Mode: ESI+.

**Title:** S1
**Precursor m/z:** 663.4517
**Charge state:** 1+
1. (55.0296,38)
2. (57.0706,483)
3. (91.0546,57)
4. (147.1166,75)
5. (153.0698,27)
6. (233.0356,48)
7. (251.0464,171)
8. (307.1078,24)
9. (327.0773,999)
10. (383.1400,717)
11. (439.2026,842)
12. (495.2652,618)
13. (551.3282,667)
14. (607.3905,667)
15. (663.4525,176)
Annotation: No annotation. RT 4.9 min.

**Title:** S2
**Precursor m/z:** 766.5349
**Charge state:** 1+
1. (55.0550,140) = C4H7+
2. (57.0706,132) = C4H9+
3. (65.0392,31)
4. (67.0548,296) = C5H7+
5. (69.0705,195) = C5H9+
6. (71.0862,74) = C5H11+
7. (79.0547,196) = C6H7+
8. (81.0704,260) = C6H9+
9. (83.0861,118) = C6H11+
10. (85.1016,32)
11. (86.0967,31)
12. (91.0546,300) = C7H7+
13. (93.0703,187) = C7H9+
14. (95.0496,37)
15. (95.0859,250) = C7H11+
16. (97.0653,36)
17. (97.1017,63) = C7H13+
18. (102.1278,28)
19. (105.0701,135) = C8H9+
20. (107.0857,78) = C8H11+
21. (109.1014,95) = C8H13+
22. (117.0700,52) = C9H9+
23. (119.0856,113) = C9H11+
24. (120.9664,33)
25. (121.1013,67) = C9H13+
26. (129.0701,25)
27. (131.0858,61) = C10H11+
28. (133.1010,59) = C10H13+
29. (135.1167,39)
30. (145.1012,28)
31. (164.0084,38)
32. (184.0733,42)
33. (203.1791,39)
34. (339.2887,274) = C21H39O3+
35. (341.3061,65) = C21H41O3+
36. (625.5172,999)
Annotation: Lipid: PE 38:5 (C43H76NO8P, [M+H]+). RT 4.9 min.

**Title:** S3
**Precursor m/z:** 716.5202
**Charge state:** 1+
1. (55.0549,69) = C4H7+
2. (57.0706,157) = C4H9+
3. (63.9422,31)
4. (63.9453,42)
5. (67.0548,295) = C5H7+
6. (69.0705,86) = C5H9+
7. (70.8842,25)
8. (71.0861,108) = C5H11+
9. (79.0547,67) = C6H7+
10. (81.0704,260) = C6H9+
11. (83.0860,57) = C6H11+
12. (85.1014,73) = C6H13+
13. (91.0545,23)
14. (93.0702,55) = C7H9+
15. (95.0859,260) = C7H11+
16. (97.1017,40) = C7H13+
17. (107.0858,26)
18. (109.1017,84) = C8H13+
19. (121.1015,29)
20. (123.1172,41) = C9H15+
21. (184.0723,24)
22. (282.2783,22)
23. (306.2784,32)
24. (575.4091,31)
25. (575.5029,999) = C37H67O4+
Annotation: [M+H]+ of PE 34:2, C39H74NO8P (rule-based lipid annotation). Only the total of carbons and double bonds is known. RT 5.1 min.

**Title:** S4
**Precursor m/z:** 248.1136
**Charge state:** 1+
1. (66.9926,66)
2. (68.0502,65) = C4H6N+
3. (93.0447,84) = C5H5N2+
4. (95.0606,304) = C5H7N2+
5. (120.0559,156) = C6H6N3+
6. (121.0638,67)
7. (124.0872,263) = C6H10N3+
8. (125.0907,232)
9. (125.1627,53)
10. (136.0617,98) = C5H6N5+
11. (137.0822,963) = C6H9N4+
12. (161.0822,999) = C8H9N4+ (loss of C3H5NO2)
13. (162.9952,57)
14. (165.0779,130) = C7H9N4O+ (loss of C4H5NO)
15. (179.0928,841) = C8H11N4O+ (loss of C3H3NO)
16. (202.1098,175) = C10H12N5+ (loss of CH2O2)
17. (207.0881,197) = C9H11N4O2+ (loss of C2H3N)
18. (220.1194,368) = C10H14N5O+ (loss of CO)
19. (220.1378,62)
Annotation: Ion formula probably C11H14N5O2+. RT 5.1 min.

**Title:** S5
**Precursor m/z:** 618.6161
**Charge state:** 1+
1. (55.0550,22)
2. (56.0502,49) = C3H6N+
3. (57.0706,24)
4. (67.0548,44) = C5H7+
5. (69.0705,22)
6. (79.0547,40) = C6H7+
7. (81.0704,38)
8. (82.0656,199) = C5H8N+
9. (93.0703,30)
10. (95.0860,34)
11. (96.0811,45) = C6H10N+
12. (252.2682,73) = C17H34N+
13. (264.2682,999) = C18H34N+
14. (282.2787,99) = C18H36NO+
15. (600.6082,31)
16. (618.6161,105) = C41H80NO2+ precursor
Annotation: [M+H-H2O]+ of Cer 18:1;O2/23:0, C41H81NO3 (rule-based lipid annotation). RT 5.2 min.

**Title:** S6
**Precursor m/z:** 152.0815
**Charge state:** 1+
1. (56.0502,107) = C3H6N+ (loss of C4H4N2O)
2. (68.0499,79) = C4H6N+ (loss of C3H4N2O)
3. (69.0452,53) = C3H5N2+ (loss of C4H5NO)
4. (69.9929,71)
5. (70.0658,114) = C4H8N+ (loss of C3H2N2O)
6. (81.0452,115) = C4H5N2+ (loss of C3H5NO)
7. (82.0653,96) = C5H8N+ (loss of C2H2N2O)
8. (83.0609,274) = C4H7N2+ (loss of C3H3NO)
9. (88.0046,383)
10. (93.0450,84) = C5H5N2+ (loss of C2H5NO)
11. (94.0653,64) = C6H8N+ (loss of CH2N2O)
12. (95.0606,102) = C5H7N2+ (loss of C2H3NO)
13. (96.0810,56) = C6H10N+ (loss of CN2O)
14. (97.0099,228)
15. (97.0765,218) = C5H9N2+ (loss of C2HNO)
16. (107.0493,69)
17. (107.0603,59) = C6H7N2+ (loss of CH3NO)
18. (109.0762,152) = C6H9N2+ (loss of HNCO)
19. (110.0716,999) = C5H8N3+ (loss of C2H2O)
20. (111.0205,759)
21. (111.0557,141) = C5H7N2O+ (loss of C2H3N)
22. (111.0738,50)
23. (111.0804,40)
24. (111.0919,130)
25. (112.0821,63)
26. (115.9643,146)
27. (120.0256,52)
28. (122.0715,750) = C6H8N3+ (loss of CH2O)
29. (124.0757,57)
30. (124.0865,96) = C6H10N3+ (loss of CO)
31. (125.0712,42) = C6H9N2O+ (loss of HCN)
32. (133.9740,45)
33. (134.0597,62)
34. (134.0710,101) = C7H8N3+ (loss of H2O)
35. (135.0913,64)
36. (152.0815,754) = C7H10N3O+ precursor
Annotation: Ion formula C7H10N3O+; adduct and structure open. RT 5.2 min.

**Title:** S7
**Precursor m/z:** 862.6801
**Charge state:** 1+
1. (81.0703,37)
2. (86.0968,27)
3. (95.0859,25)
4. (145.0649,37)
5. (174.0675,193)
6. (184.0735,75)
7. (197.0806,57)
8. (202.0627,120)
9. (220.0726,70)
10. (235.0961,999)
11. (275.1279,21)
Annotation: No annotation. RT 5.3 min.

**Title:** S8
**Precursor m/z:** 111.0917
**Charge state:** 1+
1. (54.0344,5)
2. (55.0549,9)
3. (56.0502,17) = C3H6N+ (loss of C3H5N)
4. (68.0500,29) = C4H6N+ (loss of C2H5N)
5. (69.0453,31) = C3H5N2+ (loss of C3H6)
6. (69.0533,10)
7. (70.0292,10)
8. (70.0657,255) = C4H8N+ (loss of C2H3N)
9. (78.9992,9)
10. (82.0530,8)
11. (82.0654,6)
12. (83.0608,58) = C4H7N2+ (loss of C2H4)
13. (84.0813,19) = C5H10N+ (loss of HCN)
14. (88.0046,91)
15. (94.0289,6)
16. (94.0654,22) = C6H8N+ (loss of NH3)
17. (96.0557,9)
18. (96.0684,13)
19. (97.0098,56)
20. (100.0113,10)
21. (111.0918,999) = C6H11N2+ precursor
Annotation: Ion formula C6H11N2+; adduct and structure open. RT 5.3 min.

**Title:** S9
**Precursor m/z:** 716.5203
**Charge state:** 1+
1. (55.0549,73) = C4H7+
2. (57.0706,155) = C4H9+
3. (63.9454,48)
4. (67.0548,245) = C5H7+
5. (69.0705,82) = C5H9+
6. (71.0861,96) = C5H11+
7. (79.0547,68) = C6H7+
8. (81.0704,263) = C6H9+
9. (83.0859,62) = C6H11+
10. (85.1016,57) = C6H13+
11. (91.0546,40) = C7H7+
12. (93.0703,62) = C7H9+
13. (95.0859,217) = C7H11+
14. (97.1015,30)
15. (105.0701,27)
16. (107.0855,24)
17. (109.1014,88) = C8H13+
18. (123.1168,32)
19. (306.2787,32)
20. (575.5026,999) = C37H67O4+
Annotation: [M+H]+ of PE 34:2, C39H74NO8P (rule-based lipid annotation). Only the total of carbons and double bonds is known. RT 5.4 min.

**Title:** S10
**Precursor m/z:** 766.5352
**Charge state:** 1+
1. (55.0550,173) = C4H7+
2. (57.0706,152) = C4H9+
3. (65.0390,33)
4. (67.0548,313) = C5H7+
5. (69.0705,170) = C5H9+
6. (71.0861,90) = C5H11+
7. (79.0547,185) = C6H7+
8. (81.0704,289) = C6H9+
9. (83.0860,115) = C6H11+
10. (85.1016,39)
11. (91.0546,312) = C7H7+
12. (93.0703,180) = C7H9+
13. (95.0495,41) = C6H7O+
14. (95.0858,259) = C7H11+
15. (97.1014,55) = C7H13+
16. (105.0701,177) = C8H9+
17. (107.0859,80) = C8H11+
18. (109.1013,93) = C8H13+
19. (111.1171,30)
20. (117.0700,74) = C9H9+
21. (119.0856,124) = C9H11+
22. (120.9662,83)
23. (121.1012,82) = C9H13+
24. (123.1163,33)
25. (131.0855,61) = C10H11+
26. (133.1011,76) = C10H13+
27. (135.1167,56) = C10H15+
28. (147.1167,33)
29. (157.1008,33)
30. (164.0080,79)
31. (203.1794,43) = C15H23+
32. (339.2884,238)
33. (341.3051,55) = C21H41O3+
34. (361.2720,32)
35. (625.5165,999)
36. (766.5259,31)
Annotation: PE 38:5, C43H76NO8P, [M+H]+; phosphatidylethanolamine by its class-specific fragments. RT 5.4 min.

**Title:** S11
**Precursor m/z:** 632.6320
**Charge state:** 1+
1. (55.0548,23)
2. (56.0502,42) = C3H6N+
3. (57.0707,28)
4. (67.0549,34)
5. (79.0546,34)
6. (81.0704,42) = C6H9+
7. (82.0656,161) = C5H8N+
8. (93.0702,29)
9. (95.0859,33)
10. (96.0811,37)
11. (107.0856,21)
12. (252.2686,74) = C17H34N+
13. (264.2681,999) = C18H34N+
14. (282.2784,92)
15. (368.3867,22)
16. (614.6200,39)
17. (632.6324,107) = C42H82NO2+ precursor
Annotation: Cer 18:1;O2/24:0, C42H83NO3, [M+H-H2O]+; ceramide by its class-specific fragments. RT 5.4 min.

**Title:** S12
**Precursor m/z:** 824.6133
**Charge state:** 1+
1. (60.0815,42) = C3H10N+
2. (71.0735,25)
3. (86.0968,349) = C5H12N+
4. (98.9844,29)
5. (124.9998,190) = C2H6O4P+
6. (146.9818,29)
7. (162.9559,26)
8. (184.0733,999) = C5H15NO4P+
9. (756.5441,21)
10. (765.4806,34)
Annotation: Likely formula C47H86NO8P ([M+H]+, ion C47H87NO8P+). Class: Glycerophospholipids. RT 5.5 min.

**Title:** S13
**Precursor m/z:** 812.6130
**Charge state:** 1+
1. (60.0814,54) = C3H10N+
2. (71.0736,29)
3. (86.0969,279) = C5H12N+
4. (98.9844,34)
5. (124.9999,193) = C2H6O4P+
6. (184.0733,999) = C5H15NO4P+
7. (185.0770,31)
8. (207.9981,34)
9. (627.5336,64) = C41H71O4+
10. (812.6210,25) = C46H87NO8P+ precursor
Annotation: Lipid: PC 38:3 (C46H86NO8P, [M+H]+). RT 5.5 min.

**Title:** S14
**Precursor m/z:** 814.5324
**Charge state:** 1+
1. (57.0706,36)
2. (60.0815,60) = C3H10N+
3. (67.0548,40)
4. (71.0735,31)
5. (71.0860,24)
6. (79.0547,23)
7. (81.0703,29)
8. (86.0969,291) = C5H12N+
9. (87.1002,34)
10. (91.0546,28)
11. (93.0704,20)
12. (95.0857,29)
13. (98.9846,28)
14. (104.1071,21)
15. (120.9662,90)
16. (124.9999,206)
17. (164.0081,74) = C2H8NNaO4P+
18. (184.0733,999)
19. (185.0769,131)
20. (186.0779,31)
21. (629.5464,71)
22. (673.5144,70)
23. (771.4916,36)
24. (814.5230,42)
Annotation: Ion formula C45H78NNaO8P+; adduct and structure open. Another ion of the same compound would help confirm this. RT 5.5 min.

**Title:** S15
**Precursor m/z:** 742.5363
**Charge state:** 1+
1. (55.0550,137) = C4H7+
2. (57.0706,60) = C4H9+
3. (67.0548,295) = C5H7+
4. (69.0705,181) = C5H9+
5. (71.0860,28)
6. (79.0547,102) = C6H7+
7. (81.0704,325) = C6H9+
8. (83.0860,116) = C6H11+
9. (91.0547,54) = C7H7+
10. (93.0702,117) = C7H9+
11. (95.0859,247) = C7H11+
12. (97.1015,60) = C7H13+
13. (105.0702,38)
14. (107.0858,60) = C8H11+
15. (109.1014,96) = C8H13+
16. (119.0858,26)
17. (121.1012,67) = C9H13+
18. (123.1169,32)
19. (133.1011,27)
20. (135.1167,39)
21. (306.2786,32)
22. (601.5182,999) = C39H69O4+
Annotation: Lipid: PE 36:3 (C41H76NO8P, [M+H]+). Only the total of carbons and double bonds is known. RT 5.5 min.

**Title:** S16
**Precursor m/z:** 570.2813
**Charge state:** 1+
1. (55.0550,97)
2. (57.0342,59)
3. (60.0451,197)
4. (67.0548,460)
5. (69.0706,55)
6. (79.0548,336)
7. (81.0705,234)
8. (88.0397,940)
9. (91.0547,481) = C7H7+
10. (93.0702,367) = C7H9+
11. (95.0859,182) = C7H11+
12. (98.9845,512) = H4O4P+
13. (105.0701,252) = C8H9+
14. (106.0502,427) = C3H8NO3+
15. (107.0859,129) = C8H11+
16. (117.0698,196) = C9H9+
17. (119.0859,175) = C9H11+
18. (121.1012,52) = C9H13+
19. (124.9378,80)
20. (129.0702,91) = C10H9+
21. (131.0856,203) = C10H11+
22. (133.1013,105) = C10H13+
23. (143.0854,91) = C11H11+
24. (145.1010,119) = C11H13+
25. (147.1166,56) = C11H15+
26. (155.0104,105) = C3H8O5P+
27. (157.1015,81) = C12H13+
28. (159.1170,63) = C12H15+
29. (161.1320,48) = C12H17+
30. (171.1171,57) = C13H15+
31. (173.0211,118) = C3H10O6P+
32. (293.2271,46)
33. (311.2368,81)
34. (385.2732,999)
35. (465.2343,119)
36. (483.2445,69)
Annotation: [M+H]+ of C28H44NO9P. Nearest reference: LPS 22:6; the fit is partial. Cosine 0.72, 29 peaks. RT 5.6 min.

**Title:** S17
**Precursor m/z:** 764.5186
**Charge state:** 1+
1. (55.0550,140) = C4H7+
2. (57.0706,226) = C4H9+
3. (67.0548,369) = C5H7+
4. (69.0705,154) = C5H9+
5. (71.0861,130) = C5H11+
6. (79.0547,199) = C6H7+
7. (81.0704,355) = C6H9+
8. (83.0860,118) = C6H11+
9. (85.1016,84) = C6H13+
10. (86.0968,93) = C5H12N+
11. (91.0546,275) = C7H7+
12. (93.0702,170) = C7H9+
13. (95.0496,51) = C6H7O+
14. (95.0859,314) = C7H11+
15. (97.1014,71) = C7H13+
16. (105.0702,119) = C8H9+
17. (107.0858,78) = C8H11+
18. (109.1014,112) = C8H13+
19. (117.0699,79) = C9H9+
20. (119.0856,59) = C9H11+
21. (120.9662,556)
22. (121.1014,44) = C9H13+
23. (123.1168,46) = C9H15+
24. (124.9995,37)
25. (131.0854,66) = C10H11+
26. (133.1012,39)
27. (145.1011,38)
28. (164.0082,648) = C2H8NNaO4P+
29. (184.0734,224)
30. (185.0768,56)
31. (186.0777,62)
32. (579.5302,39)
33. (601.5184,63)
34. (623.5018,999) = C39H68NaO4+
35. (721.4760,128)
36. (764.5139,152) = C41H76NNaO8P+ precursor
Annotation: Ion formula C41H76NNaO8P+; adduct and structure open. Another ion of the same compound would help confirm this. RT 5.6 min.

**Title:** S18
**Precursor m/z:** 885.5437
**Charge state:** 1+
1. (67.0549,141) = C5H7+
2. (69.0704,55) = C5H9+
3. (71.0863,53) = C5H11+
4. (79.0546,38)
5. (81.0704,145) = C6H9+
6. (83.0859,33)
7. (85.1016,30)
8. (86.0969,38)
9. (91.0545,36)
10. (93.0704,42) = C7H9+
11. (95.0859,121) = C7H11+
12. (97.1017,23)
13. (109.1013,53) = C8H13+
14. (120.9663,25)
15. (146.9819,25)
16. (184.0734,26)
17. (203.0527,61) = C6H12NaO6+
18. (265.0083,27)
19. (283.0184,999) = C6H13NaO9P+
20. (324.0450,40)
21. (603.5353,115)
22. (625.5145,100)
23. (885.5430,161) = C45H83NaO13P+ precursor
Annotation: Likely formula C45H83O13P ([M+Na]+, ion C45H83NaO13P+). RT 5.6 min.

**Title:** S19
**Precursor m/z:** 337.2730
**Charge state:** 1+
1. (53.0393,26) = C4H5+
2. (55.0549,210) = C4H7+
3. (57.0343,127) = C3H5O+
4. (57.0706,47) = C4H9+
5. (67.0548,438) = C5H7+
6. (69.0705,284) = C5H9+
7. (70.0658,39)
8. (71.0496,30) = C4H7O+
9. (79.0547,111) = C6H7+
10. (79.9424,19)
11. (81.0704,466) = C6H9+
12. (83.0860,150) = C6H11+
13. (86.0969,23)
14. (91.0547,68) = C7H7+
15. (93.0702,117) = C7H9+
16. (95.0859,341) = C7H11+
17. (97.0652,21) = C6H9O+
18. (97.1015,55) = C7H13+
19. (105.0703,31) = C8H9+
20. (107.0860,59) = C8H11+
21. (109.1012,130) = C8H13+
22. (118.8338,17)
23. (119.0859,29) = C9H11+
24. (121.1012,54) = C9H13+
25. (123.1170,42) = C9H15+
26. (129.1021,23)
27. (133.1018,46) = C10H13+
28. (137.1324,42) = C10H17+
29. (147.1172,22) = C11H15+
30. (175.1481,22) = C13H19+
31. (218.8508,22)
32. (263.2372,29) = C18H31O+ (loss of C3H6O2)
33. (337.2735,999) = C21H37O3+ precursor
Annotation: Lipid MG 18:2 (C21H38O4, [M+H-H2O]+); chains and positions are not fixed. RT 5.7 min.

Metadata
Organism or sample type: Golden Syrian hamster
Instrument: Q Exactive Plus
This injection: method: C8 column, positive mode, Q Exactive Plus; treatment: no antibiotics; health: infected with Leishmania donovani; material: liver
Study: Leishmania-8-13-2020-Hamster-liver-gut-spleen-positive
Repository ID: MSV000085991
